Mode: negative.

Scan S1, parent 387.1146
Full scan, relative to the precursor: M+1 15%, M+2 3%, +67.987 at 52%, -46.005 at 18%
very strong: [59.0138 [C2H3O2-]]
strong: [71.0140 [C3H3O2-]; 91.9876; 91.9935]
medium: [112.9874 [C4HO4-]; 141.0968; 178.0158; 333.9250]
What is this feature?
Composition C13H23O13-; not identified further. Confidence 0.94. Eluted at 703 s. CE 53.

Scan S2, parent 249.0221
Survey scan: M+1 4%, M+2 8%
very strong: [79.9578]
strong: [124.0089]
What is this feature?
Composition C4H13N2O6S2-; not identified further. Likely class: Organic sulfonic acids and derivatives. Confidence 0.95. Eluted at 656 s. CE 53.

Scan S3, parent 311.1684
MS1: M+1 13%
very strong: [119.0516; 183.0130 [C8H7O3S-]]
strong: [79.9581; 311.1698 [precursor]]
medium: [79.8876; 163.2083; 175.9186]
Identity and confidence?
Ion C17H27O3S-, likely [M-H]- of C17H28O3S; structure open. Likely class: Benzene and substituted derivatives. Confidence 0.96. Eluted at 1897 s. CE 53.
Ranked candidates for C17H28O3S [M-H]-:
C11-LAS, CCCCCCC(CCCC)c1ccc(S(=O)(=O)O)cc1 11%
4-undecan-3-ylbenzenesulfonic acid, CCCCCCCCC(CC)c1ccc(S(=O)(=O)O)cc1 7%
4-undecan-6-ylbenzenesulfonic acid, CCCCCC(CCCCC)c1ccc(S(=O)(=O)O)cc1 5%
4-undecan-4-ylbenzenesulfonic acid, CCCCCCCC(CCC)c1ccc(S(=O)(=O)O)cc1 (in silico) 5%
other 72%

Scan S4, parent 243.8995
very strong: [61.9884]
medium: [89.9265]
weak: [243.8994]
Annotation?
No annotation. Eluted at 1442 s. CE 53.

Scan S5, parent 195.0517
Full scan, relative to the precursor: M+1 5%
very strong: [75.0091 [C2H3O3-]; 195.0518 [precursor]]
strong: [59.0138 [C2H3O2-]; 91.9919]
medium: [58.0830; 71.0142 [C3H3O2-]; 72.9936 [C2HO3-]; 145.0204; 182.2072]
Best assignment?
Composition C6H11O7-; not identified further. Confidence 0.92. Eluted at 672 s. CE 53.

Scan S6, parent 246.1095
very strong: [61.9883]
medium: [74.0251 [C2H4NO2-]; 91.9894; 91.9944]
weak: [56.9056; 98.8717]
What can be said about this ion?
Composition C9H16N3O5-; not identified further. Confidence 0.99. Eluted at 764 s. CE 53.

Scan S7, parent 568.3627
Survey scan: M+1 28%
very strong: [78.9594 [O3P-]; 283.2645 [C18H35O2-]]
strong: [508.3413 [C25H51NO7P-]; 568.3631 [precursor]]
weak: [224.0700]
Annotation?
LPC 18:0, C26H54NO7P, [M+HCOO]-; lysophosphatidylcholine by its class-specific fragments. The spectrum gives chain length, not branching or attachment site. Eluted at 541 s. CE 53.

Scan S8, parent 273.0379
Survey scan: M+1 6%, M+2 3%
very strong: [78.9594 [O3P-]]
medium: [68.9961; 110.9870; 273.0398 [precursor]]
Annotation?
Ion C7H14O9P-, likely [M-H]- of C7H15O9P; structure open. Confidence 1.00. Eluted at 774 s. CE 53.
Ranked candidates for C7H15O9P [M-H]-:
COP(=O)(O)OC1C(O)C(O)C(O)C(O)C1O 48%
COP(=O)(O)OC1OC(CO)C(O)C(O)C1O 9%
COC1C(O)C(O)C(O)C(O)C1OP(=O)(O)O 4%
other 39%

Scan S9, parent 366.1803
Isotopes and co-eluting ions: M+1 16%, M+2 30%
very strong: [74.0250 [C2H4NO2-]; 330.2046 [C15H28N3O5-]]
strong: [91.9909 [C2H3ClNO-]; 129.1050; 167.0582 [C8H9NO3-•]; 192.1471; 211.1468; 219.1132 [C12H15N2O2-]; 242.1872 [C12H24N3O2-]; 299.7975]
medium: [53.0239; 121.9197]
What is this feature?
Ion C15H29ClN3O5-, likely [M+Cl]- of C15H29N3O5; structure open. Confidence 0.92. Eluted at 525 s. CE 53.
Ranked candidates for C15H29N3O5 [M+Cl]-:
Val-Leu-Thr, CC(C)CC(NC(=O)C(N)C(C)C)C(=O)NC(C(=O)O)C(C)O 11%
Val-Ile-Thr, CCC(C)C(NC(=O)C(N)C(C)C)C(=O)NC(C(=O)O)C(C)O 9%
other 80%

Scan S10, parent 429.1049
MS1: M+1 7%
very strong: [78.9594 [O3P-]]
medium: [140.0134; 214.0499]
weak: [152.9976]
Which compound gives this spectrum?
Composition C10H27N2O12P2-; not identified further. Confidence 0.97. Eluted at 761 s. CE 53.
Ranked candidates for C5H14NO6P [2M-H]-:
glycerol-3-phosphoethanolamine, NCCOP(=O)(O)OCC(O)CO 30%
other 70%

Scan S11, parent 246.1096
very strong: [61.9883]
medium: [73.0408 [C2H5N2O-]]
weak: [54.0184; 70.0555; 94.0630; 116.9003; 140.0836 [C6H10N3O-]; 163.8187; 181.7903]
Best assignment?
Composition C9H16N3O5-; not identified further. Confidence 0.98. Eluted at 791 s. CE 53.

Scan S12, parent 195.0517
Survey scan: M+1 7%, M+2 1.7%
very strong: [75.0090 [C2H3O3-]; 195.0520 [precursor]]
strong: [59.0138 [C2H3O2-]; 72.9934 [C2HO3-]]
medium: [67.9175; 67.9536; 71.0141 [C3H3O2-]; 91.9906; 157.8012; 177.0421]
Annotation?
Composition C6H11O7-; not identified further. Confidence 0.92. Eluted at 723 s. CE 53.

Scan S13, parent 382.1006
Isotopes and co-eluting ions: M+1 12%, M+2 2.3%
very strong: [134.0486 [C7H6N2O-•]]
strong: [91.9911; 107.0377 [C6H5NO-•]]
medium: [92.0262 [C4H2N3-]; 133.0408 [C7H5N2O-]; 162.0798; 382.1014 [precursor]]
weak: [70.0216; 87.0830; 109.9126; 147.8709; 224.1324]
What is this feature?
Composition C14H16N5O8-; not identified further. Likely class: Purine nucleosides. Confidence 1.00. Eluted at 486 s. CE 53.
Ranked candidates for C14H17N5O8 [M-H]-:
S-N6-succinyladenosine, O=C(O)CC(Nc1ncnc2c1ncn2C1OC(CO)C(O)C1O)C(=O)O 37%
other 63%

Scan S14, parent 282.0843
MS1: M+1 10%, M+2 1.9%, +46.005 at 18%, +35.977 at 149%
very strong: [66.0098; 133.0170; 150.0436 [C7H6N2O2-•]]
strong: [108.0217 [C6H4O2-•]; 126.0323 [C6H6O3-•]; 282.0851 [precursor]]
medium: [58.9399; 64.9042; 65.9986 [C3NO-]; 74.9229; 82.0414 [C3H4N3-]; 90.0108; 91.9915; 217.1709]
What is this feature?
[M-H]- of Guanosine (C10H13N5O5); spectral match. n1cn(C2OC(CO)C(O)C2O)c2[nH]c(N)nc(=O)c12. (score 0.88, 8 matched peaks). Eluted at 535 s. CE 53.

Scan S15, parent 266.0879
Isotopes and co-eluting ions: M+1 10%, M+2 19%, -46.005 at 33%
very strong: [59.0139 [C2H3O2-]]
strong: [100.0415 [C4H6NO2-]]
medium: [67.9456; 113.9730]
Best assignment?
Composition C9H16NO8-; not identified further. Confidence 0.92. Eluted at 512 s. CE 53.

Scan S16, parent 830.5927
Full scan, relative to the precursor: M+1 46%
very strong: [78.9595 [O3P-]]
strong: [91.9895; 830.5915 [precursor]]
medium: [69.0804; 71.9191; 73.9009; 75.0083 [C2H3O3-]; 75.0410; 86.9118; 166.0440; 176.0101; 249.7838; 279.2335 [C18H31O2-]; 283.2649 [C18H35O2-]; 502.0474; 770.5710 [C43H81NO8P-]; 780.2216]
Which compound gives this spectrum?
Level 3: PC 18:0_18:2 | C44H84NO8P | [M+HCOO]-. Eluted at 493 s. CE 53.

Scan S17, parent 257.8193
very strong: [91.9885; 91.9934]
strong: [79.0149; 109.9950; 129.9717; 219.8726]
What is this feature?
No confident match or formula. Eluted at 1340 s. CE 53.

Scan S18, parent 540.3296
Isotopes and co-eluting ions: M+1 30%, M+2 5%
very strong: [78.9595 [O3P-]; 255.2334 [C16H31O2-]]
strong: [480.3098 [C23H47NO7P-]; 540.3309 [precursor]]
weak: [224.0709]
What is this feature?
Lipid: LPC 16:0 (C24H50NO7P, [M+HCOO]-). Eluted at 544 s. CE 53.

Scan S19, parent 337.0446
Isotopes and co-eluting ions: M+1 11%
very strong: [78.9594 [O3P-]]
medium: [91.9904; 110.9866; 111.0212 [C2H8O3P-]; 153.8239; 337.0468 [precursor]]
weak: [62.9639; 79.9194; 146.1116; 167.8224; 322.7079]
Best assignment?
Ion C10H14N2O9P-, likely [M-H]- of C10H15N2O9P; structure open. Likely class: Pyrimidine nucleotides. Confidence 0.97. Eluted at 615 s. CE 53.
Ranked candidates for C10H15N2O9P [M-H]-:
COP(=O)(O)OCC1OC(n2ccc(=O)[nH]c2=O)C(O)C1O 48%
COP(=O)(O)OC1C(CO)OC(n2ccc(=O)[nH]c2=O)C1O 3%
other 49%

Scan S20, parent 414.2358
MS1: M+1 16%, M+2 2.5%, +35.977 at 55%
very strong: [414.2365 [precursor]]
strong: [74.0250 [C2H4NO2-]; 101.0731 [C4H9N2O-]; 200.1413 [C9H18N3O2-]]
medium: [73.0411 [C2H5N2O-]; 84.0461 [C4H6NO-]; 115.0890; 125.0732; 129.1047; 139.0892; 145.0631; 169.0995; 186.1253 [C8H16N3O2-]]
weak: [58.0299 [C2H4NO-]; 88.0412 [C3H6NO2-]; 91.9893; 96.0338; 137.0735; 141.1038 [C7H13N2O-]; 150.8074; 235.9404; 267.1819 [C12H27O6-]; 318.8666]
What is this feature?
Ion C18H32N5O6-, likely [M-H]- of C18H33N5O6; structure open. Likely class: Polypeptides. Confidence 0.95. Eluted at 531 s. CE 53.
Ranked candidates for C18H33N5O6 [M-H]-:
CCC(C)C(N)C(=O)NCC(=O)NC(C(=O)NC(C)C(=O)NCC(=O)O)C(C)C 15%
CC(NC(=O)C(N)C(C)C)C(=O)NC(C(=O)NC(C)C(=O)NCC(=O)O)C(C)C 7%
CC(C)CC(N)C(=O)NCC(=O)NC(C(=O)NC(C)C(=O)NCC(=O)O)C(C)C (in silico) 3%
other 75%

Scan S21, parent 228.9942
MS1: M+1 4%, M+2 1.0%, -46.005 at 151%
very strong: [68.9959 [CF3-]]
strong: [112.9871]
medium: [182.9895 [C3HF6O2-]]
Identity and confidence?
Composition C4H3F6O4-; not identified further. Likely class: Organooxygen compounds. Confidence 0.99. Eluted at 554 s. CE 53.

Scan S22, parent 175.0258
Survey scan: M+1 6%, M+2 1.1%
very strong: [87.0095 [C3H3O3-]]
strong: [115.0052]
medium: [59.0138 [C2H3O2-]; 71.0140 [C3H3O2-]; 175.0259 [precursor]]
weak: [72.9933 [C2HO3-]]
Best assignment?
Composition C6H7O6-; not identified further. Confidence 0.90. Eluted at 479 s. CE 53.

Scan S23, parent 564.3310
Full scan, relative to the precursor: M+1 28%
very strong: [78.9594 [O3P-]; 279.2331 [C18H31O2-]; 564.3318 [precursor]]
strong: [504.3095 [C25H47NO7P-]]
medium: [91.9919; 240.0151; 315.8098; 360.1827; 544.1108]
weak: [51.0680; 143.8166]
Best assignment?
LPC 18:2, C26H50NO7P, [M+HCOO]-; lysophosphatidylcholine by its class-specific fragments. Eluted at 538 s. CE 53.

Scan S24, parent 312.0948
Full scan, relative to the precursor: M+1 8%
very strong: [107.0380 [C6H5NO-•]; 134.0486 [C7H6N2O-•]]
strong: [53.0193; 280.0198]
Annotation?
Composition C11H14N5O6-; not identified further. Likely class: Purine nucleosides. Confidence 0.97. Eluted at 1623 s. CE 53.

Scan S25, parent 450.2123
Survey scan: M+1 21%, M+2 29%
very strong: [414.2365 [C18H32N5O6-]]
strong: [74.0249 [C2H4NO2-]; 101.0732; 200.1415 [C9H18N3O2-]]
medium: [58.0299 [C2H4NO-]; 73.0413 [C2H5N2O-]; 84.0461 [C4H6NO-]; 85.8950; 91.9890; 91.9949; 115.0891; 129.1047; 139.0887 [C7H11N2O-]; 145.0632; 169.0990 [C8H13N2O2-]; 186.1264; 257.1217; 257.1634; 267.1823]
weak: [178.0223; 241.7307]
What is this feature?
Ion C18H33ClN5O6-, likely [M+Cl]- of C18H33N5O6; structure open. Likely class: Polypeptides. Confidence 0.95. Eluted at 532 s. CE 53.
Ranked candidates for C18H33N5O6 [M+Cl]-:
CCC(C)C(N)C(=O)NCC(=O)NC(C(=O)NC(C)C(=O)NCC(=O)O)C(C)C 10%
CC(C)CC(N)C(=O)NCC(=O)NC(C(=O)NC(C)C(=O)NCC(=O)O)C(C)C (in silico) 8%
other 82%

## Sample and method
MS platform: Thermo Q Exactive Orbitrap
Run details: run type: pooled QC; material: Duodenum; chromatography: HILIC; Merck SeQuant ZIC-HILIC (150 x 2.1 mm, 5 µm)
Data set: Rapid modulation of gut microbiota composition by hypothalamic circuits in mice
